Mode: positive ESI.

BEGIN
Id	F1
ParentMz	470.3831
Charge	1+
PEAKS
mass=470.3823 I=100.0 ann=C27H52NO5+ (precursor)
mass=85.0283 I=57.9 ann=C4H5O2+
mass=325.2678 I=12.9
mass=130.0845 I=12.8
mass=144.0993 I=11.7
mass=111.1151 I=8.5
mass=81.0687 I=8.0 ann=C6H9+
mass=311.2223 I=7.5 ann=C18H31O4+
mass=89.0594 I=7.4
mass=97.1029 I=6.1
mass=181.1905 I=6.0
mass=310.2348 I=5.9 ann=C18H32NO3+
mass=145.0506 I=5.7
mass=129.0997 I=5.5
mass=452.3494 I=5.4
mass=266.1817 I=5.1
mass=450.1349 I=4.9
mass=267.2700 I=4.7
mass=131.0877 I=4.0
mass=60.0807 I=3.5 ann=C3H10N+
mass=166.1267 I=3.5
mass=161.1327 I=3.4 ann=C12H17+
mass=162.1075 I=3.3
mass=62.0582 I=3.2
mass=184.0620 I=3.1
mass=297.2084 I=3.1
mass=415.1266 I=3.0
mass=298.0995 I=2.9
END
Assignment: Fragments are those of a acylcarnitine. Mass fits CAR 20:1;O, C27H51NO5, as [M+H]+.

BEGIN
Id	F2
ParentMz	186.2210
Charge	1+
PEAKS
mass=186.2218 I=100.0 ann=C12H28N+ (precursor)
mass=130.1592 I=61.0 ann=C8H20N+
mass=57.0704 I=53.7 ann=C4H9+
mass=74.0969 I=29.9 ann=C4H12N+
mass=41.0393 I=27.1 ann=C3H5+
mass=127.0024 I=10.5
mass=86.0949 I=10.2
mass=88.1028 I=7.7
mass=130.0757 I=4.4
mass=72.9378 I=4.3
mass=58.0724 I=3.7
mass=100.9864 I=3.6
mass=128.1413 I=3.5
mass=44.0498 I=2.6 ann=C2H6N+
mass=158.1015 I=1.7
mass=60.0783 I=1.3
END
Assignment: Composition C12H28N+; not identified further. Class: Organonitrogen compounds.

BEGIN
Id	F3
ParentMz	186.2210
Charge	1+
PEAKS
mass=186.2208 I=100.0 ann=C12H28N+ (precursor)
mass=130.1593 I=87.5 ann=C8H20N+
mass=57.0701 I=71.7 ann=C4H9+
mass=74.0966 I=23.6 ann=C4H12N+
mass=41.0393 I=15.8 ann=C3H5+
mass=86.0961 I=8.7 ann=C5H12N+
mass=127.0016 I=6.6
mass=100.9887 I=4.8
mass=44.0498 I=4.3 ann=C2H6N+
mass=60.0810 I=3.4
mass=112.0741 I=2.8
mass=88.1033 I=2.7
mass=164.9178 I=2.3
mass=72.9366 I=2.0
END
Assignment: Composition C12H28N+; not identified further. Class: Organonitrogen compounds.

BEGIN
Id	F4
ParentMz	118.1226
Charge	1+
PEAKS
mass=44.0499 I=100.0 ann=C2H6N+
mass=72.0807 I=79.6 ann=C4H10N+
mass=45.0340 I=65.6 ann=C2H5O+
mass=58.0652 I=60.0 ann=C3H8N+
mass=100.1110 I=45.4 ann=C6H14N+
mass=59.0729 I=36.4
mass=74.0965 I=21.4 ann=C4H12N+
mass=71.9288 I=11.8
mass=118.1231 I=11.1 ann=C6H16NO+ (precursor)
mass=53.9378 I=9.7
mass=55.9349 I=9.6
mass=46.0657 I=8.5 ann=C2H8N+
mass=72.9360 I=8.1
mass=68.9356 I=4.9
mass=42.0339 I=3.4
mass=91.0547 I=3.1
mass=67.9361 I=3.0
mass=116.0554 I=2.8
mass=49.0686 I=2.4
END
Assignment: [M+H]+ of N,N-Diethylethanolamine (C6H15NO); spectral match. CCN(CC)CCO. (Organic nitrogen compounds > Organonitrogen compounds). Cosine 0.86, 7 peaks.

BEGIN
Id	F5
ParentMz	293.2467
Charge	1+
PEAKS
mass=81.0699 I=100.0 ann=C6H9+
mass=95.0852 I=70.1 ann=C7H11+
mass=67.0549 I=28.9 ann=C5H7+
mass=83.0856 I=22.0 ann=C6H11+
mass=135.0815 I=20.4
mass=55.0539 I=15.7 ann=C4H7+
mass=163.1479 I=13.0 ann=C12H19+
mass=93.0704 I=12.5 ann=C7H9+
mass=119.0819 I=12.3
mass=165.0865 I=10.9
mass=121.1010 I=10.6 ann=C9H13+
mass=85.1004 I=10.5 ann=C6H13+
mass=43.0545 I=10.3 ann=C3H7+
mass=153.1275 I=9.1 ann=C10H17O+
mass=70.0295 I=7.5
mass=97.1006 I=7.5 ann=C7H13+
mass=106.0710 I=7.4
mass=149.0303 I=7.1
mass=151.1134 I=7.1
mass=133.0975 I=6.6
mass=117.0670 I=6.2
mass=71.0853 I=5.8 ann=C5H11+
mass=153.0882 I=5.2
mass=97.0647 I=5.1 ann=C6H9O+
mass=135.1156 I=4.8 ann=C10H15+
mass=177.1243 I=4.7
mass=246.1299 I=4.4
mass=161.1327 I=4.1 ann=C12H17+
END
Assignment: Composition C19H33O2+; not identified further.

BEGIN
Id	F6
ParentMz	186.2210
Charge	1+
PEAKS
mass=186.2220 I=100.0 ann=C12H28N+ (precursor)
mass=130.1594 I=67.1 ann=C8H20N+
mass=57.0712 I=31.2
mass=41.0392 I=27.1 ann=C3H5+
mass=86.0953 I=16.1 ann=C5H12N+
mass=71.0722 I=13.0
mass=100.9917 I=9.1
END
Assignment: Composition C12H28N+; not identified further. Class: Organonitrogen compounds.

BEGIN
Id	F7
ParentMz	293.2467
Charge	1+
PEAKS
mass=81.0699 I=100.0 ann=C6H9+
mass=67.0551 I=66.6 ann=C5H7+
mass=109.1009 I=45.5 ann=C8H13+
mass=95.0852 I=28.5 ann=C7H11+
mass=101.0601 I=8.8 ann=C5H9O2+
mass=149.0949 I=7.4 ann=C10H13O+
mass=83.0478 I=7.3 ann=C5H7O+
mass=232.2120 I=6.8
mass=123.1174 I=6.3 ann=C9H15+
mass=137.1335 I=5.9 ann=C10H17+
mass=69.0698 I=5.7 ann=C5H9+
mass=93.0696 I=4.7 ann=C7H9+
mass=219.2038 I=4.4
mass=135.1189 I=4.3
mass=43.0536 I=4.2 ann=C3H7+
mass=55.0538 I=4.1 ann=C4H7+
mass=77.0385 I=4.0
mass=191.1383 I=3.6
mass=79.0521 I=3.5
mass=83.0851 I=3.5
mass=149.1313 I=3.3
mass=121.0972 I=2.4
mass=119.0848 I=2.1
mass=133.1025 I=2.0
END
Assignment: Tentative composition C19H33O2+.

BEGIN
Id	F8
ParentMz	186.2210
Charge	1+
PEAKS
mass=186.2215 I=100.0 ann=C12H28N+ (precursor)
mass=130.1584 I=56.3 ann=C8H20N+
mass=57.0700 I=31.8 ann=C4H9+
mass=41.0391 I=23.3 ann=C3H5+
mass=74.0964 I=15.5 ann=C4H12N+
mass=86.0945 I=9.3
mass=128.1446 I=7.2
mass=44.0504 I=6.9 ann=C2H6N+
mass=127.0019 I=4.8
mass=112.0733 I=4.5
mass=140.1431 I=3.3
mass=78.0342 I=2.3
mass=109.9638 I=2.2
mass=46.0383 I=2.2
mass=110.9700 I=1.6
mass=98.9842 I=1.4
END
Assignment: Composition C12H28N+; not identified further. Class: Organonitrogen compounds.

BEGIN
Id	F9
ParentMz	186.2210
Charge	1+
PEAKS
mass=186.2207 I=100.0 ann=C12H28N+ (precursor)
mass=130.1590 I=88.2 ann=C8H20N+ (*N(CCCC)CCCC)
mass=74.0963 I=46.8 ann=C4H12N+
mass=57.0709 I=44.1 ann=C4H9+ (*CCCC)
mass=41.0397 I=23.2
mass=86.0970 I=15.8 ann=C5H12N+
mass=128.1432 I=11.8 ann=C8H18N+ (*N(CCCC)CCCC)
mass=44.0490 I=7.5
mass=127.0043 I=6.2
mass=72.0805 I=5.4 ann=C4H10N+
mass=144.0909 I=4.0
mass=100.9903 I=3.1
END
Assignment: Tributylamine, C12H27N, [M+H]+, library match (level 2). SMILES CCCCN(CCCC)CCCC. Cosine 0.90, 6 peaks.

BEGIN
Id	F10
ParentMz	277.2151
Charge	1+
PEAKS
mass=109.1002 I=100.0 ann=C8H13+
mass=67.0543 I=84.9 ann=C5H7+
mass=69.0690 I=78.0 ann=C5H9+
mass=105.0697 I=72.7 ann=C8H9+
mass=256.0176 I=65.7
mass=91.0538 I=64.5 ann=C7H7+
mass=235.9951 I=61.6
mass=41.0392 I=56.9 ann=C3H5+
mass=81.0698 I=42.1 ann=C6H9+
mass=89.0620 I=37.1
mass=81.0321 I=36.4 ann=C5H5O+
mass=163.1089 I=35.3
mass=97.0651 I=33.6 ann=C6H9O+
mass=95.0474 I=30.4
mass=184.0739 I=29.3
mass=137.0969 I=28.1 ann=C9H13O+
mass=163.0105 I=27.5
mass=57.0685 I=26.2 ann=C4H9+
mass=53.0391 I=25.3 ann=C4H5+
mass=277.2114 I=22.7
mass=147.1158 I=21.5 ann=C11H15+
mass=174.9234 I=21.2
mass=119.0857 I=19.3 ann=C9H11+
mass=146.9898 I=17.7
mass=139.1108 I=17.4 ann=C9H15O+
mass=98.9799 I=14.9
mass=95.0849 I=12.3 ann=C7H11+
mass=211.9786 I=12.1
END
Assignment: Composition C18H29O2+; not identified further.

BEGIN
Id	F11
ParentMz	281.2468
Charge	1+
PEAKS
mass=69.0698 I=100.0 ann=C5H9+
mass=81.0696 I=70.8 ann=C6H9+
mass=83.0851 I=59.3 ann=C6H11+
mass=43.0547 I=56.6 ann=C3H7+
mass=95.0861 I=51.4 ann=C7H11+
mass=57.0709 I=50.1 ann=C4H9+
mass=109.0996 I=40.4
mass=67.0544 I=35.7 ann=C5H7+
mass=123.1154 I=33.8 ann=C9H15+
mass=71.0860 I=32.6 ann=C5H11+
mass=137.1296 I=28.4
mass=97.0989 I=26.7
mass=151.1110 I=26.6 ann=C10H15O+
mass=55.0539 I=25.2 ann=C4H7+
mass=85.0277 I=22.3 ann=C4H5O2+
mass=119.0841 I=20.3 ann=C9H11+
mass=93.0679 I=16.0
mass=79.0546 I=15.3 ann=C6H7+
mass=86.0951 I=15.2
mass=205.0316 I=13.2
mass=209.1896 I=11.6 ann=C14H25O+
mass=263.2384 I=11.6 ann=C18H31O+
mass=112.9908 I=10.6
mass=84.9766 I=10.4
mass=147.1161 I=10.3 ann=C11H15+
mass=161.1322 I=10.3
mass=240.0962 I=10.3
mass=111.0800 I=10.2 ann=C7H11O+
END
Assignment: The ion is best explained as C18H33O2+.

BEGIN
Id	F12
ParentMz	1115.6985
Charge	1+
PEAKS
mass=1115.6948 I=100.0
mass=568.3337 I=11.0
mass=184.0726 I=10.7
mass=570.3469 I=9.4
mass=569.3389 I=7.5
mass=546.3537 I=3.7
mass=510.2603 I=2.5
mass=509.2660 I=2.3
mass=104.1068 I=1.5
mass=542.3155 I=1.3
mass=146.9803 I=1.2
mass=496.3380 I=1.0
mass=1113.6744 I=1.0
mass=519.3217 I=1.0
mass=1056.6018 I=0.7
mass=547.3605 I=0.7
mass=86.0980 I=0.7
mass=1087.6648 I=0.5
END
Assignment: Not annotated.

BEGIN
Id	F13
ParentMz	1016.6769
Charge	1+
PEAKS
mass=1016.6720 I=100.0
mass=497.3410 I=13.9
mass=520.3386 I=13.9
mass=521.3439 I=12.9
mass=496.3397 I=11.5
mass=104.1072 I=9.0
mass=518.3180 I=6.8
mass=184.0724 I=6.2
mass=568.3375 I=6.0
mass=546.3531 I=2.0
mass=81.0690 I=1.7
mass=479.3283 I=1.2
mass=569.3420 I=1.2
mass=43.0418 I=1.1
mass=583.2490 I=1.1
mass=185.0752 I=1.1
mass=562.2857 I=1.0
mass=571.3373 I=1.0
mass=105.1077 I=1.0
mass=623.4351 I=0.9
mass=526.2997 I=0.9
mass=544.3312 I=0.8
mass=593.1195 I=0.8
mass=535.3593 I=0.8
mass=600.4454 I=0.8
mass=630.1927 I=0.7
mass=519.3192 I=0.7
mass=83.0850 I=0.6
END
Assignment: No annotation.

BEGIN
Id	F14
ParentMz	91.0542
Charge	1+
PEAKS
mass=65.0391 I=100.0 ann=C5H5+
mass=91.0537 I=61.5 ann=C7H7+ (precursor)
mass=62.9629 I=11.8
mass=63.0234 I=10.8 ann=C5H3+
mass=41.0393 I=8.0 ann=C3H5+
mass=51.0226 I=7.8 ann=C4H3+
mass=62.9816 I=2.1
END
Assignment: Composition C7H7+; not identified further.

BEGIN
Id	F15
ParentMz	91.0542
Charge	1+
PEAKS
mass=65.0391 I=100.0 ann=C5H5+
mass=91.0540 I=61.9 ann=C7H7+ (precursor)
mass=41.0389 I=16.1 ann=C3H5+
mass=62.9633 I=9.6
mass=63.0225 I=8.8 ann=C5H3+
mass=46.9686 I=5.2
mass=51.0245 I=2.9
mass=89.0375 I=2.6
END
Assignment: Composition C7H7+; not identified further.

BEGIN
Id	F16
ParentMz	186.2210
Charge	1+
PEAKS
mass=130.1581 I=100.0 ann=C8H20N+
mass=57.0703 I=75.6 ann=C4H9+
mass=186.2211 I=74.3 ann=C12H28N+ (precursor)
mass=41.0394 I=37.7 ann=C3H5+
mass=86.0968 I=31.1 ann=C5H12N+
mass=88.1021 I=13.7
mass=55.0541 I=12.7 ann=C4H7+
mass=127.0037 I=12.3
mass=126.9846 I=10.6
mass=47.0388 I=9.0
mass=100.9884 I=8.2
mass=74.0954 I=5.2 ann=C4H12N+
mass=98.9857 I=2.6
END
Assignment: Composition C12H28N+; not identified further. Class: Organonitrogen compounds.

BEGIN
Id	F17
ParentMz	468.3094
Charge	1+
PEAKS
mass=58.0657 I=100.0 ann=C3H8N+
mass=313.2736 I=50.6 ann=C19H37O3+
mass=104.1070 I=20.4 ann=C5H14NO+
mass=184.0743 I=17.5
mass=156.0438 I=7.7 ann=C10H6NO+
mass=76.0747 I=7.5 ann=C3H10NO+
mass=59.0695 I=4.4
mass=81.0689 I=3.3
mass=314.2791 I=2.7
END
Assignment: Composition C22H47NO7P+; not identified further. Class: Glycerophospholipids.

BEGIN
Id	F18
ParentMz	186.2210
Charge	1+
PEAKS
mass=186.2196 I=100.0 ann=C12H28N+ (precursor)
mass=57.0703 I=68.8 ann=C4H9+
mass=130.1580 I=59.1 ann=C8H20N+
mass=41.0389 I=40.2
mass=74.0967 I=26.9 ann=C4H12N+
mass=60.0813 I=23.6
mass=86.0961 I=12.9 ann=C5H12N+
mass=72.0803 I=10.2 ann=C4H10N+
mass=45.0323 I=9.4
mass=45.0569 I=6.5
mass=128.1434 I=6.2 ann=C8H18N+
mass=127.0044 I=6.1
mass=100.9881 I=4.9
mass=47.0386 I=3.4
mass=130.1340 I=1.4
END
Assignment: Level 3: C12H27N | [M+H]+ | Tributylamine or isomer | CCCCN(CCCC)CCCC. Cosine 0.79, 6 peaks.

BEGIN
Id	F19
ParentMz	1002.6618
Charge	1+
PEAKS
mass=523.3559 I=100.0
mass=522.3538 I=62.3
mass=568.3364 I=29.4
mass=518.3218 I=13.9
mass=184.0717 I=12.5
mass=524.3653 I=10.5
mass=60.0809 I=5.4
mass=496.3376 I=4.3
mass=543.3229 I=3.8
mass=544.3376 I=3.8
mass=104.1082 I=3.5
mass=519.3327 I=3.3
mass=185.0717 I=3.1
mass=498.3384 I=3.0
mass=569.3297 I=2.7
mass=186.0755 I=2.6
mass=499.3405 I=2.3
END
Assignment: Not annotated.

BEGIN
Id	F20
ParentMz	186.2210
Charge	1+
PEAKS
mass=186.2203 I=100.0 ann=C12H28N+ (precursor)
mass=130.1583 I=77.0 ann=C8H20N+
mass=41.0391 I=38.6 ann=C3H5+
mass=57.0700 I=35.5 ann=C4H9+
mass=74.0968 I=14.9 ann=C4H12N+
mass=127.0040 I=8.9
mass=86.0970 I=7.5 ann=C5H12N+
mass=44.0505 I=5.2 ann=C2H6N+
mass=114.9834 I=5.0
mass=131.1594 I=4.0
mass=143.0864 I=4.0
mass=158.1065 I=2.9
mass=81.0679 I=2.3
END
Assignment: Composition C12H28N+; not identified further. Class: Organonitrogen compounds.

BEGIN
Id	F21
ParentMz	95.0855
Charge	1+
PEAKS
mass=55.0540 I=100.0 ann=C4H7+
mass=67.0540 I=72.8 ann=C5H7+
mass=41.0387 I=33.9 ann=C3H5+
mass=95.0856 I=22.2 ann=C7H11+ (precursor)
mass=77.0384 I=18.6
mass=65.0387 I=11.2 ann=C5H5+
mass=80.0618 I=10.3
mass=93.0687 I=9.6
mass=53.0371 I=9.1
mass=78.0322 I=7.7
mass=66.0446 I=7.3
mass=91.0520 I=7.2
mass=43.0568 I=3.0
END
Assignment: Composition C7H11+; not identified further.

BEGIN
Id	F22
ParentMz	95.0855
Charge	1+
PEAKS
mass=55.0540 I=100.0 ann=C4H7+
mass=67.0538 I=78.6 ann=C5H7+
mass=95.0843 I=24.7 ann=C7H11+ (precursor)
mass=77.0367 I=16.3
mass=65.0378 I=15.9 ann=C5H5+
mass=53.0389 I=14.6 ann=C4H5+
mass=79.0522 I=8.6
mass=62.9815 I=8.6
mass=93.0674 I=7.2
mass=51.0229 I=3.8
mass=78.0462 I=3.6
mass=68.0117 I=3.3
END
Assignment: Composition C7H11+; not identified further.
Structure candidates for C7H12O [M+H-H2O]+, most likely first: 2E,4Z-Heptadien-1-ol, CCC=CC=CCO, p=13%; something else, p=87%

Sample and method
Source: Homo sapiens
MS platform: 6545 Q-TOF LC/MS
Study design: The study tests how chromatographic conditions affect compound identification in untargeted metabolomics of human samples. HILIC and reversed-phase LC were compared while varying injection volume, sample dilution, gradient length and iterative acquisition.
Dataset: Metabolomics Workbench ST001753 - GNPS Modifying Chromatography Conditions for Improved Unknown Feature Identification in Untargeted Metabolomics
